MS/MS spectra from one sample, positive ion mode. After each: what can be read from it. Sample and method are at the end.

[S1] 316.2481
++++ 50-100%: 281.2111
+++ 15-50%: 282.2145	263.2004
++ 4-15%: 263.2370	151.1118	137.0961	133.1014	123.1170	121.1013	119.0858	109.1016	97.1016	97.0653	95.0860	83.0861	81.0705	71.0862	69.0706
Likely formula C17H30O4 ([M+NH4]+, ion C17H34NO4+). Estimated probability 0.95. Observed at 4.9 min.
Assigned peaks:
- m/z 69.0706 C5H9+
- m/z 71.0862 C5H11+
- m/z 81.0705 C6H9+
- m/z 83.0861 C6H11+
- m/z 95.0860 C7H11+
- m/z 97.0653 C6H9O+
- m/z 97.1016 C7H13+
- m/z 109.1016 C8H13+
- m/z 119.0858 C9H11+
- m/z 121.1013 C9H13+
- m/z 123.1170 C9H15+
- m/z 133.1014 C10H13+
- m/z 137.0961 C9H13O+
- m/z 151.1118 C10H15O+
- m/z 263.2004 C17H27O2+ loss of 2 H2O + NH3
- m/z 281.2111 C17H29O3+ loss of H2O + NH3

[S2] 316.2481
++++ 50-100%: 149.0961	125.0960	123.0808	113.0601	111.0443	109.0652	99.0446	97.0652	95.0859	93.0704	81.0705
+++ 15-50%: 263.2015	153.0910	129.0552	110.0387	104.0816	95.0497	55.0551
Best ion formula, uncertain: C17H34NO4+. Estimated probability 0.78. Observed at 4.3 min.
Assigned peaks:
- m/z 55.0551 C4H7+
- m/z 81.0705 C6H9+
- m/z 93.0704 C7H9+
- m/z 95.0497 C6H7O+
- m/z 95.0859 C7H11+
- m/z 97.0652 C6H9O+
- m/z 99.0446 C5H7O2+
- m/z 109.0652 C7H9O+
- m/z 111.0443 C6H7O2+
- m/z 113.0601 C6H9O2+
- m/z 123.0808 C8H11O+
- m/z 125.0960 C8H13O+
- m/z 129.0552 C6H9O3+
- m/z 149.0961 C10H13O+
- m/z 153.0910 C9H13O2+
- m/z 263.2015 C17H27O2+ loss of 2 H2O + NH3

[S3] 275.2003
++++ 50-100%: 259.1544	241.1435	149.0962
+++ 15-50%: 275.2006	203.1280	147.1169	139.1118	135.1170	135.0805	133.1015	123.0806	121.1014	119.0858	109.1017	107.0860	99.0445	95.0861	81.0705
The ion is C18H27O2+. Likely class: Prenol lipids. Estimated probability 1.00. Observed at 3.2 min.
Assigned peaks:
- m/z 81.0705 C6H9+
- m/z 95.0861 C7H11+
- m/z 99.0445 C5H7O2+
- m/z 107.0860 C8H11+
- m/z 109.1017 C8H13+
- m/z 119.0858 C9H11+
- m/z 121.1014 C9H13+
- m/z 123.0806 C8H11O+
- m/z 133.1015 C10H13+
- m/z 135.0805 C9H11O+
- m/z 135.1170 C10H15+
- m/z 139.1118 C9H15O+
- m/z 147.1169 C11H15+
- m/z 149.0962 C10H13O+
- m/z 275.2006 C18H27O2+ (precursor)

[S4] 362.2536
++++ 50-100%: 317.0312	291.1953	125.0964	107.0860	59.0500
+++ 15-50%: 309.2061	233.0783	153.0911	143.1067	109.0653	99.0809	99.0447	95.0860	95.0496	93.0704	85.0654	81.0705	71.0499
The ion is C18H36NO6+. Estimated probability 1.00. Observed at 3.2 min.
Assigned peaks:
- m/z 59.0500 C3H7O+
- m/z 71.0499 C4H7O+
- m/z 81.0705 C6H9+
- m/z 85.0654 C5H9O+
- m/z 93.0704 C7H9+
- m/z 95.0496 C6H7O+
- m/z 95.0860 C7H11+
- m/z 99.0447 C5H7O2+
- m/z 99.0809 C6H11O+
- m/z 107.0860 C8H11+
- m/z 109.0653 C7H9O+
- m/z 125.0964 C8H13O+
- m/z 143.1067 C8H15O2+
- m/z 153.0911 C9H13O2+
- m/z 309.2061 C18H29O4+ loss of 2 H2O + NH3

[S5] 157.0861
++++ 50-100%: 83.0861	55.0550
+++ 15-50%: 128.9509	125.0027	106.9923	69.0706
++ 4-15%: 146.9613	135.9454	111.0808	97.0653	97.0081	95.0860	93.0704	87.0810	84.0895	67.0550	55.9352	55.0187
The ion is C8H13O3+. Possibly formed in the source. Estimated probability 1.00. Observed at 2.6 min.
Assigned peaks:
- m/z 55.0187 C3H3O+
- m/z 55.0550 C4H7+
- m/z 67.0550 C5H7+ loss of C3H6O3
- m/z 69.0706 C5H9+ loss of C3H4O3
- m/z 83.0861 C6H11+ loss of C2H2O3
- m/z 87.0810 C5H11O+ loss of C3H2O2
- m/z 93.0704 C7H9+ loss of CH2O2 + H2O
- m/z 95.0860 C7H11+ loss of CH2O3
- m/z 97.0653 C6H9O+ loss of C2H4O2
- m/z 111.0808 C7H11O+ loss of CH2O2

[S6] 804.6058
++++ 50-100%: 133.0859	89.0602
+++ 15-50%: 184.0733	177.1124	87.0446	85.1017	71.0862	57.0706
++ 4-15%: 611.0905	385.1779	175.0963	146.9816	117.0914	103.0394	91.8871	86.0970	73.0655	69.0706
Likely formula C40H82O14 ([M+NH4]+, ion C40H86NO14+). Likely class: Organooxygen compounds. Estimated probability 0.93. Observed at 6.1 min.
Possible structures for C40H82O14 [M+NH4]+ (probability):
- 0.51 CCCCCCCCCCCCCCOCCOCCOCCOCCOCCOCCOCCOCCOCCOCCOCCOCCOCCO
- 0.49 not listed
Assigned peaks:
- m/z 57.0706 C4H9+
- m/z 69.0706 C5H9+
- m/z 71.0862 C5H11+
- m/z 73.0655 C4H9O+
- m/z 85.1017 C6H13+
- m/z 87.0446 C4H7O2+
- m/z 89.0602 C4H9O2+
- m/z 103.0394 C4H7O3+
- m/z 117.0914 C6H13O2+
- m/z 133.0859 C6H13O3+
- m/z 175.0963 C8H15O4+
- m/z 177.1124 C8H17O4+
- m/z 184.0733 C9H12O4+•

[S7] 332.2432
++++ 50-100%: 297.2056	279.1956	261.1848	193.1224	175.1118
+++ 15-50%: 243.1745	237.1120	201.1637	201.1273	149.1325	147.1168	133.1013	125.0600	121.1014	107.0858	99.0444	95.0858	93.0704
Likely formula C17H30O5 ([M+NH4]+, ion C17H34NO5+). Estimated probability 0.96. Observed at 3.1 min.
Assigned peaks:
- m/z 93.0704 C7H9+
- m/z 95.0858 C7H11+
- m/z 99.0444 C5H7O2+
- m/z 107.0858 C8H11+
- m/z 121.1014 C9H13+
- m/z 125.0600 C7H9O2+
- m/z 133.1013 C10H13+
- m/z 147.1168 C11H15+
- m/z 149.1325 C11H17+
- m/z 175.1118 C12H15O+
- m/z 201.1273 C14H17O+
- m/z 201.1637 C15H21+
- m/z 243.1745 C17H23O+ loss of H11NO4
- m/z 261.1848 C17H25O2+ loss of H9NO3
- m/z 279.1956 C17H27O3+ loss of 2 H2O + NH3

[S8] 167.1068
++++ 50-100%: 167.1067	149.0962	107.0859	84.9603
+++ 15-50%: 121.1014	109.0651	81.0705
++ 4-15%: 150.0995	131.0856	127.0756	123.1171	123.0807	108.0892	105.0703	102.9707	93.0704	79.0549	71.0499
The ion is C10H15O2+. Estimated probability 1.00. Observed at 2.7 min.
Assigned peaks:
- m/z 71.0499 C4H7O+ loss of C6H8O
- m/z 79.0549 C6H7+ loss of C4H8O2
- m/z 81.0705 C6H9+ loss of C4H6O2
- m/z 93.0704 C7H9+ loss of C3H6O2
- m/z 105.0703 C8H9+ loss of C2H6O2
- m/z 107.0859 C8H11+ loss of C2H4O2
- m/z 109.0651 C7H9O+ loss of C3H6O
- m/z 121.1014 C9H13+ loss of CH2O2
- m/z 123.0807 C8H11O+ loss of C2H4O
- m/z 123.1171 C9H15+ loss of CO2
- m/z 127.0756 C7H11O2+ loss of C3H4
- m/z 131.0856 C10H11+ loss of 2 H2O
- m/z 149.0962 C10H13O+ loss of H2O
- m/z 167.1067 C10H15O2+ (precursor)

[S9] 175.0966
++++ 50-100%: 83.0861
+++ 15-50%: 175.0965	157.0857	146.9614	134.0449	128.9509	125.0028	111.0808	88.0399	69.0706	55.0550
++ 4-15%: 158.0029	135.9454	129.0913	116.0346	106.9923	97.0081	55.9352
Likely formula C8H14O4 ([M+H]+, ion C8H15O4+). Estimated probability 0.91. Observed at 2.7 min.
Assigned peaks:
- m/z 55.0550 C4H7+
- m/z 69.0706 C5H9+
- m/z 83.0861 C6H11+ loss of C2H4O4
- m/z 111.0808 C7H11O+ loss of CH2O2 + H2O
- m/z 129.0913 C7H13O2+ loss of CH2O2
- m/z 157.0857 C8H13O3+ loss of H2O
- m/z 175.0965 C8H15O4+ (precursor)

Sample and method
Organism or sample type: Homo sapiens
Acquired on: Q Exactive
Study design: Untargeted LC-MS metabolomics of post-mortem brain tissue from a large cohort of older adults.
Sample metadata: material: brain tissue
Data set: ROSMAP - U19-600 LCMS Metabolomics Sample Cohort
